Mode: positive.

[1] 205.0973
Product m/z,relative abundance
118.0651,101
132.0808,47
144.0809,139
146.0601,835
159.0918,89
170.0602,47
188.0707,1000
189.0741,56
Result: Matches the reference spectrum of Tryptophan. Formula C11H12N2O2, ion [M+H]+, structure NC(Cc1c[nH]c2ccccc12)C(=O)O. The isomer O=C(O)CNCc1c[nH]c2ccccc12 fits about as well. RT 72 s.
Peak formulas, by exact mass: m/z 118.0651 C8H8N+; m/z 132.0808 C9H10N+; m/z 144.0809 C10H10N+; m/z 146.0601 C9H8NO+; m/z 159.0918 C10H11N2+; m/z 170.0602 C11H8NO+; m/z 188.0707 C11H10NO2+

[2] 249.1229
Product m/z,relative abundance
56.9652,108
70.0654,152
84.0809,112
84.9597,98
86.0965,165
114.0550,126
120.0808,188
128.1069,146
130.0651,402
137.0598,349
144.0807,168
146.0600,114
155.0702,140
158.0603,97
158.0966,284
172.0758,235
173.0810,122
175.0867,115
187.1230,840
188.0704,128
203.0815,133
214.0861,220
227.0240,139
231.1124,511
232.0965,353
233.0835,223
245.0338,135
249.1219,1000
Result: Likely formula C13H16N2O3 ([M+H]+, ion C13H17N2O3+). RT 73 s.
Peak formulas, by exact mass: m/z 70.0654 C4H8N+; m/z 84.0809 C5H10N+; m/z 86.0965 C5H12N+; m/z 114.0550 C5H8NO2+; m/z 120.0808 C8H10N+; m/z 128.1069 C7H14NO+; m/z 130.0651 C9H8N+; m/z 137.0598 C8H9O2+; m/z 144.0807 C10H10N+; m/z 146.0600 C9H8NO+; m/z 155.0702 C8H11O3+; m/z 158.0603 C10H8NO+; m/z 158.0966 C11H12N+; m/z 172.0758 C11H10NO+; m/z 175.0867 C10H11N2O+; m/z 187.1230 C12H15N2+; m/z 188.0704 C11H10NO2+; m/z 203.0815 C11H11N2O2+; m/z 214.0861 C13H12NO2+; m/z 231.1124 C13H15N2O2+; m/z 232.0965 C13H14NO3+; m/z 249.1219 C13H17N2O3+ precursor
Chance of each structure for C13H16N2O3 [M+H]+: CC(O)C(NCc1c[nH]c2ccccc12)C(=O)O 16%; O=C(O)C(Cc1c[nH]c2ccccc12)NCCO (in silico) 3%; none of these 81%

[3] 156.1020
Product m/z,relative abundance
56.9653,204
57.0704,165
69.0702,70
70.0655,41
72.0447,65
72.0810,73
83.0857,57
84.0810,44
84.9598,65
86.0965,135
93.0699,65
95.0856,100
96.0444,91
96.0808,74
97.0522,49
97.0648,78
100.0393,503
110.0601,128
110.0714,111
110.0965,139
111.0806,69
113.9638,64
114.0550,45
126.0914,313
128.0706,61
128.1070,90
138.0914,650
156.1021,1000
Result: Ion formula C8H14NO2+; adduct and structure open. RT 88 s.
Peak formulas, by exact mass: m/z 57.0704 C4H9+; m/z 69.0702 C5H9+; m/z 70.0655 C4H8N+; m/z 72.0447 C3H6NO+; m/z 72.0810 C4H10N+; m/z 83.0857 C6H11+; m/z 84.0810 C5H10N+; m/z 86.0965 C5H12N+; m/z 93.0699 C7H9+; m/z 95.0856 C7H11+; m/z 96.0444 C5H6NO+; m/z 96.0808 C6H10N+; m/z 97.0648 C6H9O+; m/z 100.0393 C4H6NO2+; m/z 110.0601 C6H8NO+; m/z 110.0965 C7H12N+; m/z 111.0806 C7H11O+; m/z 114.0550 C5H8NO2+; m/z 126.0914 C7H12NO+; m/z 128.0706 C6H10NO2+; m/z 128.1070 C7H14NO+; m/z 138.0914 C8H12NO+; m/z 156.1021 C8H14NO2+ precursor

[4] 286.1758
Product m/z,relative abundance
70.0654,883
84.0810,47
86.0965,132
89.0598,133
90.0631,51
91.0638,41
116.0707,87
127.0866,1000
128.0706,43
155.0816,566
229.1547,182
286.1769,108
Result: Likely formula C13H23N3O4 ([M+H]+, ion C13H24N3O4+). RT 91 s.
Peak formulas, by exact mass: m/z 70.0654 C4H8N+; m/z 84.0810 C5H10N+; m/z 86.0965 C5H12N+; m/z 89.0598 C4H9O2+; m/z 116.0707 C5H10NO2+; m/z 127.0866 C6H11N2O+; m/z 128.0706 C6H10NO2+; m/z 155.0816 C7H11N2O2+; m/z 229.1547 C11H21N2O3+; m/z 286.1769 C13H24N3O4+ precursor
Chance of each structure for C13H23N3O4 [M+H]+: Gly-Pro-Ile, CCC(C)C(NC(=O)C1CCCN1C(=O)CN)C(=O)O 8%; Gly-Pro-Leu, CC(C)CC(NC(=O)C1CCCN1C(=O)CN)C(=O)O 8%; none of these 84%

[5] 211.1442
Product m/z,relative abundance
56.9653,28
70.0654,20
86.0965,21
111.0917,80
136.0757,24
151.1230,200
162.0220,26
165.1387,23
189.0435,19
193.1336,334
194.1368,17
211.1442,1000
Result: Ion formula C11H19N2O2+; adduct and structure open. RT 101 s.
Peak formulas, by exact mass: m/z 70.0654 C4H8N+; m/z 86.0965 C5H12N+; m/z 111.0917 C6H11N2+; m/z 136.0757 C8H10NO+; m/z 151.1230 C9H15N2+; m/z 165.1387 C10H17N2+; m/z 193.1336 C11H17N2O+; m/z 211.1442 C11H19N2O2+ precursor

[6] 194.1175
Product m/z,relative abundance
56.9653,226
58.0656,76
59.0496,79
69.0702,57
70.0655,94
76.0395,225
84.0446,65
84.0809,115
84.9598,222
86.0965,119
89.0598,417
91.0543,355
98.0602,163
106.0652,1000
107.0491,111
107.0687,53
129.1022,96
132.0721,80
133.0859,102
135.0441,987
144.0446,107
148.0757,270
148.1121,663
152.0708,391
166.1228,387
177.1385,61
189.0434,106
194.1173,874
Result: Likely formula C11H15NO2 ([M+H]+, ion C11H16NO2+). RT 103 s.
Peak formulas, by exact mass: m/z 58.0656 C3H8N+; m/z 59.0496 C3H7O+; m/z 69.0702 C5H9+; m/z 70.0655 C4H8N+; m/z 76.0395 C2H6NO2+; m/z 84.0446 C4H6NO+; m/z 84.0809 C5H10N+; m/z 86.0965 C5H12N+; m/z 91.0543 C7H7+; m/z 98.0602 C5H8NO+; m/z 106.0652 C7H8N+; m/z 107.0491 C7H7O+; m/z 135.0441 C8H7O2+; m/z 148.0757 C9H10NO+; m/z 148.1121 C10H14N+; m/z 152.0708 C8H10NO2+; m/z 166.1228 C10H16NO+; m/z 194.1173 C11H16NO2+ precursor
Chance of each structure for C11H15NO2 [M+H]+: 2-phenyl-2-(propan-2-ylamino)acetic acid, CC(C)NC(C(=O)O)c1ccccc1 8%; 2-phenyl-2-(propylamino)acetic acid, CCCNC(C(=O)O)c1ccccc1 4%; none of these 88%

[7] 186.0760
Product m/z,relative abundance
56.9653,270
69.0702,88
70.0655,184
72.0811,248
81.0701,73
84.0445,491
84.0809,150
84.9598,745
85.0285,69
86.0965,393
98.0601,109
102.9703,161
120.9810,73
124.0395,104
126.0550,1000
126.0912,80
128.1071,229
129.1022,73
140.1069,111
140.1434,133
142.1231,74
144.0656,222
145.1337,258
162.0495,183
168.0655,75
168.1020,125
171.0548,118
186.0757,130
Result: Ion formula C8H12NO4+; adduct and structure open. RT 104 s.
Peak formulas, by exact mass: m/z 69.0702 C5H9+; m/z 70.0655 C4H8N+; m/z 72.0811 C4H10N+; m/z 81.0701 C6H9+; m/z 84.0445 C4H6NO+; m/z 84.0809 C5H10N+; m/z 85.0285 C4H5O2+; m/z 86.0965 C5H12N+; m/z 98.0601 C5H8NO+; m/z 124.0395 C6H6NO2+; m/z 126.0550 C6H8NO2+; m/z 144.0656 C6H10NO3+; m/z 168.0655 C8H10NO3+; m/z 186.0757 C8H12NO4+ precursor
Chance of each structure for C8H13NO5 [M+H-H2O]+: CC(=O)NC1C2OCC(O2)C(O)C1O 16%; none of these 84%

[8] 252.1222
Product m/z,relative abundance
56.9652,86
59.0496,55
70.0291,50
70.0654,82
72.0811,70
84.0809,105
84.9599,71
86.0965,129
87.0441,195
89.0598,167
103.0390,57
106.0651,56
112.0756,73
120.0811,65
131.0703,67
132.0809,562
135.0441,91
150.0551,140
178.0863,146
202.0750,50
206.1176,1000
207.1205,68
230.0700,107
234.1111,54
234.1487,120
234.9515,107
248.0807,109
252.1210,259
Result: Likely formula C13H17NO4 ([M+H]+, ion C13H18NO4+). RT 105 s.
Peak formulas, by exact mass: m/z 59.0496 C3H7O+; m/z 70.0291 C3H4NO+; m/z 70.0654 C4H8N+; m/z 72.0811 C4H10N+; m/z 84.0809 C5H10N+; m/z 86.0965 C5H12N+; m/z 87.0441 C4H7O2+; m/z 89.0598 C4H9O2+; m/z 103.0390 C4H7O3+; m/z 106.0651 C7H8N+; m/z 112.0756 C6H10NO+; m/z 120.0811 C8H10N+; m/z 131.0703 C6H11O3+; m/z 132.0809 C9H10N+; m/z 135.0441 C8H7O2+; m/z 150.0551 C8H8NO2+; m/z 178.0863 C10H12NO2+; m/z 206.1176 C12H16NO2+; m/z 252.1210 C13H18NO4+ precursor

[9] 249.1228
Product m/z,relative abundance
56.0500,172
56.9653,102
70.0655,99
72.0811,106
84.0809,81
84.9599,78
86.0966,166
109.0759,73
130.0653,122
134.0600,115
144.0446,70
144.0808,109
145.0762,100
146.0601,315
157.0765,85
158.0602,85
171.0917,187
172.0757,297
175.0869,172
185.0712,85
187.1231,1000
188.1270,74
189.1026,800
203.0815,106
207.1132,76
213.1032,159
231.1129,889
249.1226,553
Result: Likely formula C13H16N2O3 ([M+H]+, ion C13H17N2O3+). RT 105 s.
Peak formulas, by exact mass: m/z 56.0500 C3H6N+; m/z 70.0655 C4H8N+; m/z 72.0811 C4H10N+; m/z 84.0809 C5H10N+; m/z 86.0966 C5H12N+; m/z 109.0759 C6H9N2+; m/z 130.0653 C9H8N+; m/z 134.0600 C8H8NO+; m/z 144.0446 C9H6NO+; m/z 144.0808 C10H10N+; m/z 145.0762 C9H9N2+; m/z 146.0601 C9H8NO+; m/z 157.0765 C10H9N2+; m/z 158.0602 C10H8NO+; m/z 171.0917 C11H11N2+; m/z 172.0757 C11H10NO+; m/z 175.0869 C10H11N2O+; m/z 185.0712 C11H9N2O+; m/z 187.1231 C12H15N2+; m/z 189.1026 C11H13N2O+; m/z 203.0815 C11H11N2O2+; m/z 207.1132 C11H15N2O2+; m/z 213.1032 C13H13N2O+; m/z 231.1129 C13H15N2O2+; m/z 249.1226 C13H17N2O3+ precursor
Chance of each structure for C13H16N2O3 [M+H]+: Cyclic 3-hydroxymelatonin, COc1ccc2c(c1)C1(O)CCN(C(C)=O)C1N2 31%; COc1ccc2c(c1)C1CCN(C(C)=O)C1(O)N2 10%; none of these 59%

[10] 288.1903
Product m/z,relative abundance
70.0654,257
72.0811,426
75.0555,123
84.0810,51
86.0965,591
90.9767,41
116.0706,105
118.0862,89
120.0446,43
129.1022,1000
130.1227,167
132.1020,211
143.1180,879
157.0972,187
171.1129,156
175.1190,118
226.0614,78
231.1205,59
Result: Likely formula C13H25N3O4 ([M+H]+, ion C13H26N3O4+). RT 109 s.
Peak formulas, by exact mass: m/z 70.0654 C4H8N+; m/z 72.0811 C4H10N+; m/z 75.0555 C2H7N2O+; m/z 84.0810 C5H10N+; m/z 86.0965 C5H12N+; m/z 116.0706 C5H10NO2+; m/z 118.0862 C5H12NO2+; m/z 120.0446 C7H6NO+; m/z 129.1022 C6H13N2O+; m/z 130.1227 C7H16NO+; m/z 132.1020 C6H14NO2+; m/z 143.1180 C7H15N2O+; m/z 157.0972 C7H13N2O2+; m/z 171.1129 C8H15N2O2+
Chance of each structure for C13H25N3O4 [M+H]+: Gly-Ile-Val, CCC(C)C(NC(=O)CN)C(=O)NC(C(=O)O)C(C)C 7%; Gly-Val-Ile, CCC(C)C(NC(=O)C(NC(=O)CN)C(C)C)C(=O)O 6%; none of these 87%

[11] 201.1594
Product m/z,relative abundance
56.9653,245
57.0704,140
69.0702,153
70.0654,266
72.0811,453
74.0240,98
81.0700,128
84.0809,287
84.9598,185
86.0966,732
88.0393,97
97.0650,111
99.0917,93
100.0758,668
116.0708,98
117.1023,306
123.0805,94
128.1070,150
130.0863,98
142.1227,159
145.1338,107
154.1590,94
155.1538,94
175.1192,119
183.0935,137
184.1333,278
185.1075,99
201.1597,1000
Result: Likely formula C10H20N2O2 ([M+H]+, ion C10H21N2O2+). RT 110 s.
Peak formulas, by exact mass: m/z 57.0704 C4H9+; m/z 69.0702 C5H9+; m/z 70.0654 C4H8N+; m/z 72.0811 C4H10N+; m/z 74.0240 C2H4NO2+; m/z 81.0700 C6H9+; m/z 84.0809 C5H10N+; m/z 86.0966 C5H12N+; m/z 88.0393 C3H6NO2+; m/z 97.0650 C6H9O+; m/z 99.0917 C5H11N2+; m/z 100.0758 C5H10NO+; m/z 116.0708 C5H10NO2+; m/z 117.1023 C5H13N2O+; m/z 123.0805 C8H11O+; m/z 128.1070 C7H14NO+; m/z 130.0863 C6H12NO2+; m/z 142.1227 C8H16NO+; m/z 145.1338 C7H17N2O+; m/z 155.1538 C9H19N2+; m/z 184.1333 C10H18NO2+; m/z 201.1597 C10H21N2O2+ precursor

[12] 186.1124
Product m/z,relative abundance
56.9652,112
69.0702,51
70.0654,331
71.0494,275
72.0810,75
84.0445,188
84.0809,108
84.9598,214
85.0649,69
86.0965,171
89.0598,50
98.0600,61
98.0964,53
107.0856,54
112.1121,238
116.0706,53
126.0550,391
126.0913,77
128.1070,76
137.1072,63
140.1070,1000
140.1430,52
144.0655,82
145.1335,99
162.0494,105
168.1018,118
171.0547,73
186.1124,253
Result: Ion formula C9H16NO3+; adduct and structure open. RT 115 s.
Peak formulas, by exact mass: m/z 69.0702 C5H9+; m/z 70.0654 C4H8N+; m/z 71.0494 C4H7O+; m/z 72.0810 C4H10N+; m/z 84.0445 C4H6NO+; m/z 84.0809 C5H10N+; m/z 85.0649 C5H9O+; m/z 86.0965 C5H12N+; m/z 89.0598 C4H9O2+; m/z 98.0600 C5H8NO+; m/z 98.0964 C6H12N+; m/z 107.0856 C8H11+; m/z 112.1121 C7H14N+; m/z 116.0706 C5H10NO2+; m/z 126.0550 C6H8NO2+; m/z 126.0913 C7H12NO+; m/z 128.1070 C7H14NO+; m/z 140.1070 C8H14NO+; m/z 144.0655 C6H10NO3+; m/z 168.1018 C9H14NO2+; m/z 186.1124 C9H16NO3+ precursor

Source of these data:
Source: Homo sapiens
Mass spectrometer: Q Exactive
Study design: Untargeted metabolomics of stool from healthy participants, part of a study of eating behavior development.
This injection: method: C18 RP-UHPLC, Q Exactive, positive mode; clinical group: healthy; material: stool; extract: ethanol-water (9:1)
Data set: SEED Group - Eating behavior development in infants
Tags: Metabolomics
